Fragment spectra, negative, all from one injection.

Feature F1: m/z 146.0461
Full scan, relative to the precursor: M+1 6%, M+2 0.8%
102.0563 : 100 (C4H8NO2- (CO2 lost)), 128.0356 : 49 (C5H6NO3- (H2O lost)), 146.0462 : 43 (precursor)
Interpretation: [M-H]- of C5H9NO4: glutamic acid, NC(CCC(=O)O)C(=O)O. Likely class: Carboxylic acids and derivatives. Observed at 689 s. Energy setting: 77.
Candidates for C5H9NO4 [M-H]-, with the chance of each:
  glutamic acid, NC(CCC(=O)O)C(=O)O 0.96
  something else 0.04

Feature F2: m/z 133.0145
43.0190 : 16 (C2H3O- (C2H2O4 lost)), 71.0141 : 49 (C3H3O2- (CH2O3 lost)), 72.9932 : 12 (C2HO3- (C2H4O2 lost)), 115.0038 : 100 (C4H3O4- (H2O lost)), 133.0147 : 36 (precursor)
Interpretation: The ion is C4H5O5-. Observed at 689 s. Energy setting: 77.

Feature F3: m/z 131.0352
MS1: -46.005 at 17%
64.0779 : 7, 87.0453 : 100 (C4H7O2- (CO2 lost)), 113.0251 : 14 (C5H5O3- (H2O lost)), 131.0352 : 30 (precursor)
Interpretation: The ion is C5H7O4-. Observed at 689 s. Energy setting: 77.

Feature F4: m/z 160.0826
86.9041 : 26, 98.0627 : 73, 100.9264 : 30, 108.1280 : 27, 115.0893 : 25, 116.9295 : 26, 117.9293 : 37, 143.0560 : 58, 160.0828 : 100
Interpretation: No confident match or formula. Observed at 689 s. Energy setting: 77.

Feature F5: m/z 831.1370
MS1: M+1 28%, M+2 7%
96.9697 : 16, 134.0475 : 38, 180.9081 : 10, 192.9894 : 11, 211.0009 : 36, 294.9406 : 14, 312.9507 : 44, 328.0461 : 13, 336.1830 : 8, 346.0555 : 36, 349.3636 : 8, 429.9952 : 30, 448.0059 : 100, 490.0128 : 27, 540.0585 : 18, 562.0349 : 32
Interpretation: Not annotated. Observed at 689 s. Energy setting: 77.

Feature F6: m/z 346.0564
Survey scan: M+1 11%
78.9592 : 100 (O3P-), 96.9698 : 21 (H2O4P-), 134.0476 : 10 (C5H4N5-), 150.9806 : 2 (C3H4O5P-), 346.0563 : 6 (precursor)
Interpretation: Level 2: adenosine 5'-monophosphate | C10H14N5O7P | [M-H]- | Nc1ncnc2c1ncn2C1OC(COP(=O)(O)O)C(O)C1O Could also be 3'-AMP (Nc1ncnc2c1ncn2C1OC(CO)C(OP(=O)(O)O)C1O). May be an in-source fragment of F5. Observed at 689 s. Energy setting: 77.

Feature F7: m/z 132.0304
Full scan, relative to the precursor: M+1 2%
71.0140 : 18 (C3H3O2- (CH3NO2 lost)), 72.0091 : 3, 88.0406 : 100 (C3H6NO2- (CO2 lost)), 114.0204 : 3, 115.0038 : 25 (C4H3O4- (NH3 lost)), 132.0305 : 45 (precursor)
Interpretation: [M-H]- of C4H7NO4: Aspartic acid, NC(CC(=O)O)C(=O)O. Likely class: Carboxylic acids and derivatives. Observed at 694 s. Energy setting: 77.
Candidates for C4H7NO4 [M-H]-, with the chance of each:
  Aspartic acid, NC(CC(=O)O)C(=O)O 0.97
  something else 0.03

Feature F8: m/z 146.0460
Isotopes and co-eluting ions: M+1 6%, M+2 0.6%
102.0562 : 100 (C4H8NO2- (CO2 lost)), 128.0356 : 50 (C5H6NO3- (H2O lost)), 146.0462 : 43 (precursor)
Interpretation: [M-H]- of C5H9NO4: glutamic acid, NC(CCC(=O)O)C(=O)O. Observed at 695 s. Energy setting: 77.
Candidates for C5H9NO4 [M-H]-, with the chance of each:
  glutamic acid, NC(CCC(=O)O)C(=O)O 0.96
  something else 0.04

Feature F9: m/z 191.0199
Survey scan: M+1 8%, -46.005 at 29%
52.9234 : 20, 85.0297 : 31 (C4H5O2-), 87.0092 : 90 (C3H3O3-), 111.0092 : 100 (C5H3O3- (CH4O4 lost))
Interpretation: The ion is C6H7O7-. Likely class: Carboxylic acids and derivatives. Observed at 695 s. Energy setting: 77.

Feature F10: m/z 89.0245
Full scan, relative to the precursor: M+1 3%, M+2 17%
43.0190 : 45 (C2H3O- (CH2O2 lost)), 59.0829 : 11, 77.0792 : 10, 89.0245 : 100 (precursor)
Interpretation: The ion is C3H5O3-. Observed at 695 s. Energy setting: 77.

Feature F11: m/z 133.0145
43.0192 : 16 (C2H3O- (C2H2O4 lost)), 71.0140 : 52 (C3H3O2- (CH2O3 lost)), 72.9933 : 11 (C2HO3- (C2H4O2 lost)), 89.0438 : 17, 97.9319 : 10, 115.0038 : 100 (C4H3O4- (H2O lost)), 133.0147 : 41 (precursor)
Interpretation: The ion is C4H5O5-. Observed at 696 s. Energy setting: 77.

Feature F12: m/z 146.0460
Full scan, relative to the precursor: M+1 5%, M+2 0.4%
100.9342 : 3, 102.0562 : 100 (C4H8NO2- (CO2 lost)), 128.0356 : 39 (C5H6NO3- (H2O lost)), 146.0462 : 27 (precursor)
Interpretation: The ion is C5H8NO4-. Likely class: Carboxylic acids and derivatives. Observed at 698 s. Energy setting: 77.

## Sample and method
Organism: Escherichia coli
Acquired on: Thermo Orbitrap Exploris 240
Preparation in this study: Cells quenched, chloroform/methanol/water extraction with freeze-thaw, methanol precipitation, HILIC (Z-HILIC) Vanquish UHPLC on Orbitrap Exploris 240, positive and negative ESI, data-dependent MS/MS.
Run details: material: bacterial cell pellet; dose: 4x MIC; strain: clinical isolate; time: 0 h
Project: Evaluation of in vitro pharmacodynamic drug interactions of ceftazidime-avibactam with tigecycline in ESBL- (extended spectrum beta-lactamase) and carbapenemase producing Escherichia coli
